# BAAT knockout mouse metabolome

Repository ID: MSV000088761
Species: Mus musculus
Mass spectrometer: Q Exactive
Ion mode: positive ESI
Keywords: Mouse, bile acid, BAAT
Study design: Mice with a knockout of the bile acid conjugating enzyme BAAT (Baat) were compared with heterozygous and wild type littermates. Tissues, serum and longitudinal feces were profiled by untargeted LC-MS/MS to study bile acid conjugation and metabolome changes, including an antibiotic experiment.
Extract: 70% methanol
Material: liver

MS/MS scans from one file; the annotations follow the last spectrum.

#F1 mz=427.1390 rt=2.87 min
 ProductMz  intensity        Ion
    56.050          8   C3H6N+
    70.065         10   C4H8N+
    88.021          3
    95.977          2
    97.028         13  C5H5O2+
    98.060         24  C5H8NO+
   112.938          2
   118.032          3
   134.027          8 C4H8NO2S+
   136.062        100  C5H6N5+
   144.066         48 C6H10NO3+
   160.042          4
   186.059          3
   256.106          3
   272.985          3
   274.075          5
   292.085          4
   427.142          4 C16H23N6O6S+ precursor
#F2 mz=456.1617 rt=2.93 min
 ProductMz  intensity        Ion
    70.065          5   C4H8N+
   110.071          2  C5H8N3+
   129.103          2
   130.029          3
   145.040          5 C8H5N2O+
   163.061          2 C7H7N4O+
   212.081          2 C12H10N3O+
   264.087          2
   269.078          3 C12H9N6O2+
   274.118          6 C14H16N3O3+
   282.123         11 C16H16N3O2+
   326.136          6 C15H16N7O2+
   327.118          9 C12H17N5O6+•
   338.125          3 C17H16N5O3+
   394.163          2 C19H20N7O3+ loss of CH2O3
   410.156         16 C19H20N7O4+ loss of CH2O2
   412.172         50 C19H22N7O4+ loss of CO2
   456.162        100 C20H22N7O6+ precursor
#F3 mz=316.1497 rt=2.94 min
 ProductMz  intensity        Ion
    60.045          7  C2H6NO+
    70.065         41   C4H8N+
    81.070          3
    89.918          2
    91.064          5
    97.101          3
   112.039          6 C5H6NO2+
   116.070        100 C5H10NO2+
   122.867          2
   139.111          3
   179.034          5
   183.076         13 C8H11N2O3+
   184.113          2
   187.108         14 C8H15N2O3+
   203.128          6 C10H19O4+
   259.187          3
   298.137          3

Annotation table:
F1 (427.1390): Likely formula C16H22N6O6S ([M+H]+, ion C16H23N6O6S+). Class: 5'-deoxyribonucleosides.
Structure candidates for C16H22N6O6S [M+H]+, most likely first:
CC(=O)NC(CCSCC1OC(n2cnc3c(N)ncnc32)C(O)C1O)C(=O)O (in silico), p=21%
something else, p=79%
F2 (456.1617): Composition C20H22N7O6+; not identified further. Class: Pteridines and derivatives.
Structure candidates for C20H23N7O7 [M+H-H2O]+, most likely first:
Folinic acid, Nc1nc(=O)c2c([nH]1)NCC(CNc1ccc(C(=O)NC(CCC(=O)O)C(=O)O)cc1)N2C=O, p=30%
something else, p=70%
F3 (316.1497): Likely formula C13H21N3O6 ([M+H]+, ion C13H22N3O6+).
Structure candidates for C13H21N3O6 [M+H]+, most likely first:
CC(=O)NC(CO)C(=O)NC(C)C(=O)N1CCCC1C(=O)O (in silico), p=22%
something else, p=78%
